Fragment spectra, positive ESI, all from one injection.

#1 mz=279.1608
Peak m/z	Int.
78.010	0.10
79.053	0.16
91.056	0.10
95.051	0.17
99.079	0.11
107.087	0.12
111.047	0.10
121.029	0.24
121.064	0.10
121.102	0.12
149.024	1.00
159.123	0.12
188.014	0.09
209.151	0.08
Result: Likely formula C16H22O4 ([M+H]+, ion C16H23O4+). tR 198 s.
Ranked candidates for C16H22O4 [M+H]+: Dibutyl phthalate, CCCCOC(=O)c1ccccc1C(=O)OCCCC: 30%; none of these: 70%
Peak formulas, by exact mass: m/z 79.053 C6H7+; m/z 91.056 C7H7+; m/z 95.051 C6H7O+; m/z 99.079 C6H11O+; m/z 107.087 C8H11+; m/z 121.029 C7H5O2+; m/z 121.064 C8H9O+; m/z 121.102 C9H13+; m/z 149.024 C8H5O3+

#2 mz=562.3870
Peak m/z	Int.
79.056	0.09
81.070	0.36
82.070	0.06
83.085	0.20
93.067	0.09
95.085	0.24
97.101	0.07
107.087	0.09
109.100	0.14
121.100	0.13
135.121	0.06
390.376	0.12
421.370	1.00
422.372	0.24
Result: LPE 24:2, C29H56NO7P, [M+H]+; lysophosphatidylethanolamine by its class-specific fragments. tR 216 s.
Peak formulas, by exact mass: m/z 81.070 C6H9+; m/z 83.085 C6H11+; m/z 95.085 C7H11+; m/z 97.101 C7H13+; m/z 107.087 C8H11+; m/z 109.100 C8H13+; m/z 121.100 C9H13+; m/z 390.376 C26H48NO+; m/z 421.370 C27H49O3+

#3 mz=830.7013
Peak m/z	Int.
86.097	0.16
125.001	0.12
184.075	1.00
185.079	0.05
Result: ether phosphatidylcholine; PC O-40:1; C48H96NO7P; [M+H]+. tR 306 s.
Peak formulas, by exact mass: m/z 86.097 C5H12N+; m/z 125.001 C2H6O4P+

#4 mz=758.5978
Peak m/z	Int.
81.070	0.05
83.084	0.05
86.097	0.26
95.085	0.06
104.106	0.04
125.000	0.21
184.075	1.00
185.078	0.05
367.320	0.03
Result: Likely formula C43H84NO7P ([M+H]+, ion C43H85NO7P+). Class: Glycerophospholipids. tR 307 s.
Peak formulas, by exact mass: m/z 81.070 C6H9+; m/z 83.084 C6H11+; m/z 86.097 C5H12N+; m/z 95.085 C7H11+; m/z 125.000 C2H6O4P+; m/z 184.075 C5H15NO4P+

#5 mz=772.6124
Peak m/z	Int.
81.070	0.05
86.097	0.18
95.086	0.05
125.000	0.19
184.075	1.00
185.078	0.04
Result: [M+H]+ of PC O-36:2, C44H86NO7P. tR 307 s.
Peak formulas, by exact mass: m/z 81.070 C6H9+; m/z 86.097 C5H12N+; m/z 95.086 C7H11+; m/z 125.000 C2H6O4P+

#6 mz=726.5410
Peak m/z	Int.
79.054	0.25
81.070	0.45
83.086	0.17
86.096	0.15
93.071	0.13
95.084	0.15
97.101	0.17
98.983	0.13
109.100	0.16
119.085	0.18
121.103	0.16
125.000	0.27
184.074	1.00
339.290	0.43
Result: The ion is best explained as C41H77NO7P+. tR 313 s.
Peak formulas, by exact mass: m/z 79.054 C6H7+; m/z 81.070 C6H9+; m/z 83.086 C6H11+; m/z 86.096 C5H12N+; m/z 93.071 C7H9+; m/z 95.084 C7H11+; m/z 97.101 C7H13+; m/z 98.983 H4O4P+; m/z 109.100 C8H13+; m/z 119.085 C9H11+; m/z 121.103 C9H13+; m/z 125.000 C2H6O4P+; m/z 184.074 C5H15NO4P+; m/z 339.290 C21H39O3+

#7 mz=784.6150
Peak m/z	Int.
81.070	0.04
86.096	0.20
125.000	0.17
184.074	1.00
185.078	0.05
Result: Likely formula C45H86NO7P ([M+H]+, ion C45H87NO7P+). tR 323 s.
Peak formulas, by exact mass: m/z 86.096 C5H12N+; m/z 125.000 C2H6O4P+; m/z 184.074 C5H15NO4P+

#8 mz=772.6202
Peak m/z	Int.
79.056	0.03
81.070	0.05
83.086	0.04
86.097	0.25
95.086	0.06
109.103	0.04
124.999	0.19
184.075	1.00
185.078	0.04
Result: Lipid: PC O-36:2 (C44H86NO7P, [M+H]+). tR 327 s.
Peak formulas, by exact mass: m/z 81.070 C6H9+; m/z 86.097 C5H12N+; m/z 95.086 C7H11+; m/z 109.103 C8H13+; m/z 124.999 C2H6O4P+

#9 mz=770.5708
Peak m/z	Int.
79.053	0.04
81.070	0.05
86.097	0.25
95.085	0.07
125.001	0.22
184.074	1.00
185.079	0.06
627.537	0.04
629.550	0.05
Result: Composition C43H81NO8P+; not identified further. Class: Glycerophospholipids. tR 329 s.
Peak formulas, by exact mass: m/z 79.053 C6H7+; m/z 81.070 C6H9+; m/z 86.097 C5H12N+; m/z 95.085 C7H11+; m/z 125.001 C2H6O4P+; m/z 184.074 C5H15NO4P+; m/z 627.537 C41H71O4+; m/z 629.550 C41H73O4+

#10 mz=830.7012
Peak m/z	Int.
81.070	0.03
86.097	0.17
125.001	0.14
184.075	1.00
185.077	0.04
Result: [M+H]+ of PC O-40:1, C48H96NO7P (rule-based lipid annotation). Only the total of carbons and double bonds is known. tR 344 s.
Peak formulas, by exact mass: m/z 86.097 C5H12N+; m/z 125.001 C2H6O4P+

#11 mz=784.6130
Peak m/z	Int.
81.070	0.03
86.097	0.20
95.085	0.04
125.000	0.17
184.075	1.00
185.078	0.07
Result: Likely formula C45H86NO7P ([M+H]+, ion C45H87NO7P+). tR 350 s.
Peak formulas, by exact mass: m/z 86.097 C5H12N+; m/z 125.000 C2H6O4P+

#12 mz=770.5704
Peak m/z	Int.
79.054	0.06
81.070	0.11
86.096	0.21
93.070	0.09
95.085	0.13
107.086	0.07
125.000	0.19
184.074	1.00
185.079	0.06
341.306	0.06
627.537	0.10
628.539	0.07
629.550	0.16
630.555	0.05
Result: Composition C43H81NO8P+; not identified further. Class: Glycerophospholipids. tR 356 s.
Peak formulas, by exact mass: m/z 79.054 C6H7+; m/z 81.070 C6H9+; m/z 86.096 C5H12N+; m/z 93.070 C7H9+; m/z 95.085 C7H11+; m/z 107.086 C8H11+; m/z 125.000 C2H6O4P+; m/z 184.074 C5H15NO4P+; m/z 341.306 C21H41O3+; m/z 627.537 C41H71O4+; m/z 628.539 C37H75NO4P+; m/z 629.550 C41H73O4+

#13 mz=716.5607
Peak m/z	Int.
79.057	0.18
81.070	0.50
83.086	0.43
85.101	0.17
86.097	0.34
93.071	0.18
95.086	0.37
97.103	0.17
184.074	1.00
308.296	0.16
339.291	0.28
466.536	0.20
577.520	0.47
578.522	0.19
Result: ether phosphatidylcholine; PC O-32:2; C40H78NO7P; [M+H]+. Sum composition; the individual chains are not resolved. tR 370 s.
Peak formulas, by exact mass: m/z 81.070 C6H9+; m/z 83.086 C6H11+; m/z 85.101 C6H13+; m/z 86.097 C5H12N+; m/z 93.071 C7H9+; m/z 95.086 C7H11+; m/z 97.103 C7H13+; m/z 184.074 C5H15NO4P+; m/z 308.296 C20H38NO+; m/z 339.291 C21H39O3+; m/z 466.536 C32H68N+; m/z 577.520 C37H69O4+

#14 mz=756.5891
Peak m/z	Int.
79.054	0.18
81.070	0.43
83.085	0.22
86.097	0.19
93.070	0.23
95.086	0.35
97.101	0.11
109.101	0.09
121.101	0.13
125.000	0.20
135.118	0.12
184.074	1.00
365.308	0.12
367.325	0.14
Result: Composition C43H83NO7P+; not identified further. tR 387 s.
Peak formulas, by exact mass: m/z 79.054 C6H7+; m/z 81.070 C6H9+; m/z 83.085 C6H11+; m/z 86.097 C5H12N+; m/z 93.070 C7H9+; m/z 95.086 C7H11+; m/z 97.101 C7H13+; m/z 109.101 C8H13+; m/z 121.101 C9H13+; m/z 125.000 C2H6O4P+; m/z 135.118 C10H15+; m/z 184.074 C5H15NO4P+; m/z 365.308 C23H41O3+

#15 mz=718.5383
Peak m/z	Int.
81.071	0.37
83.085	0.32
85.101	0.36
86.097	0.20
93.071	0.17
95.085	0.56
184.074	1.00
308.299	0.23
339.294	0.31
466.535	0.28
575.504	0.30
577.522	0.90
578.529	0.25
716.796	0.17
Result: Composition C39H77NO8P+; not identified further. Class: Glycerophospholipids. tR 389 s.
Peak formulas, by exact mass: m/z 81.071 C6H9+; m/z 83.085 C6H11+; m/z 85.101 C6H13+; m/z 86.097 C5H12N+; m/z 93.071 C7H9+; m/z 95.085 C7H11+; m/z 184.074 C5H15NO4P+; m/z 466.535 C32H68N+; m/z 575.504 C37H67O4+; m/z 577.522 C37H69O4+

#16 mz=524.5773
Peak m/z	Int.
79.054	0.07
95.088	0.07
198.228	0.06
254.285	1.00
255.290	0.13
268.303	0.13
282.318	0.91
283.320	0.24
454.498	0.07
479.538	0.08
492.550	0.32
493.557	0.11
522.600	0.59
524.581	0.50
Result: Composition C35H74NO+; not identified further. tR 398 s.
Peak formulas, by exact mass: m/z 95.088 C7H11+; m/z 254.285 C17H36N+; m/z 268.303 C18H38N+; m/z 282.318 C19H40N+; m/z 454.498 C30H64NO+ (C5H10 lost); m/z 492.550 C34H70N+ (CH4O lost); m/z 524.581 C35H74NO+ (precursor)

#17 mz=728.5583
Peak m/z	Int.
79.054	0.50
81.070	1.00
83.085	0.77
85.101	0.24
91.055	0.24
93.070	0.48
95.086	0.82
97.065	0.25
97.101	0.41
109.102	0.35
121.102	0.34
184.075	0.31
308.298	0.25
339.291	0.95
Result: Composition C41H79NO7P+; not identified further. Class: Glycerophospholipids. tR 401 s.
Peak formulas, by exact mass: m/z 79.054 C6H7+; m/z 81.070 C6H9+; m/z 83.085 C6H11+; m/z 85.101 C6H13+; m/z 91.055 C7H7+; m/z 93.070 C7H9+; m/z 95.086 C7H11+; m/z 97.065 C6H9O+; m/z 97.101 C7H13+; m/z 109.102 C8H13+; m/z 121.102 C9H13+; m/z 308.298 C20H38NO+; m/z 339.291 C21H39O3+

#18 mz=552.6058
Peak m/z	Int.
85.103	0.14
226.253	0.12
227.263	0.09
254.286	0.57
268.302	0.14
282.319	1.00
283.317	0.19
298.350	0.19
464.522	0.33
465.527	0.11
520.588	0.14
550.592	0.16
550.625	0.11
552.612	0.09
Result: Composition C37H78NO+; not identified further. tR 405 s.
Peak formulas, by exact mass: m/z 85.103 C6H13+; m/z 226.253 C15H32N+; m/z 254.286 C17H36N+; m/z 268.302 C18H38N+; m/z 282.319 C19H40N+; m/z 298.350 C20H44N+; m/z 464.522 C32H66N+ (C5H12O lost); m/z 520.588 C36H74N+ (CH4O lost); m/z 552.612 C37H78NO+ (precursor)

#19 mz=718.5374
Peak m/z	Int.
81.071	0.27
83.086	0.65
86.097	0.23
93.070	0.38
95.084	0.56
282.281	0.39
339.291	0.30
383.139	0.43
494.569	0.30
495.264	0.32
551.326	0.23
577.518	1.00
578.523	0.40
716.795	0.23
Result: Composition C39H77NO8P+; not identified further. Class: Glycerophospholipids. tR 427 s.
Peak formulas, by exact mass: m/z 81.071 C6H9+; m/z 83.086 C6H11+; m/z 86.097 C5H12N+; m/z 93.070 C7H9+; m/z 95.084 C7H11+; m/z 282.281 C18H36NO+; m/z 339.291 C21H39O3+; m/z 494.569 C34H72N+; m/z 577.518 C37H69O4+

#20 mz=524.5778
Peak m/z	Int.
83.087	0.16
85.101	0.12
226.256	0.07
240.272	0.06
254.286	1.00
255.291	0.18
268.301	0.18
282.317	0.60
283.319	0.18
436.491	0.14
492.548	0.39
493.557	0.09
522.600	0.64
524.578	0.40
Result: Composition C35H74NO+; not identified further. tR 428 s.
Peak formulas, by exact mass: m/z 83.087 C6H11+; m/z 85.101 C6H13+; m/z 226.256 C15H32N+; m/z 240.272 C16H34N+; m/z 254.286 C17H36N+; m/z 268.301 C18H38N+; m/z 282.317 C19H40N+; m/z 436.491 C30H62N+ (C5H12O lost); m/z 492.548 C34H70N+ (CH4O lost); m/z 524.578 C35H74NO+ (precursor)

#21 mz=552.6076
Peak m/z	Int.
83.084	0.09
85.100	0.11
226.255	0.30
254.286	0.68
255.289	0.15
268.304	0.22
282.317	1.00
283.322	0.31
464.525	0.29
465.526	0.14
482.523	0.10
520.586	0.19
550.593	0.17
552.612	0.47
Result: Composition C37H78NO+; not identified further. tR 439 s.
Peak formulas, by exact mass: m/z 85.100 C6H13+; m/z 226.255 C15H32N+; m/z 254.286 C17H36N+; m/z 268.304 C18H38N+; m/z 282.317 C19H40N+; m/z 464.525 C32H66N+ (C5H12O lost); m/z 520.586 C36H74N+ (CH4O lost); m/z 552.612 C37H78NO+ (precursor)

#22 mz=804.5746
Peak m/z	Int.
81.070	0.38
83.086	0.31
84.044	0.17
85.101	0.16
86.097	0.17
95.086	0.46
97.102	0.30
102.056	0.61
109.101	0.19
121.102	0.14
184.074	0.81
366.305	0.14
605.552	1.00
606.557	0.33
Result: Likely formula C43H82NO10P ([M+H]+, ion C43H83NO10P+). Class: Glycerophospholipids. tR 521 s.
Ranked candidates for C43H82NO10P [M+H]+: CCCCCCCCC=CCCCCCCCC(=O)OC(COC(=O)CCCCCCCCCCCCCCCCC)COP(=O)(O)OCCNCC(=O)O: 30%; PT(18:0/18:1(9Z)), CCCCCCCCC=CCCCCCCCC(=O)OC(COC(=O)CCCCCCCCCCCCCCCCC)COP(=O)(O)OC(C)C(N)C(=O)O: 12%; CCCCCCCCC=CCCCCCCCC(=O)OC(COC(=O)CCCCCCCCCCCCCCCCC)COP(=O)(O)OCC(NC)C(=O)O: 4%; none of these: 54%
Peak formulas, by exact mass: m/z 81.070 C6H9+; m/z 83.086 C6H11+; m/z 84.044 C4H6NO+; m/z 85.101 C6H13+; m/z 86.097 C5H12N+; m/z 95.086 C7H11+; m/z 97.102 C7H13+; m/z 102.056 C4H8NO2+; m/z 109.101 C8H13+; m/z 121.102 C9H13+; m/z 184.074 C5H15NO4P+; m/z 366.305 C22H40NO3+; m/z 605.552 C39H73O4+

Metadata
Acquired on: maXis
Sample metadata: run type: blank
Title: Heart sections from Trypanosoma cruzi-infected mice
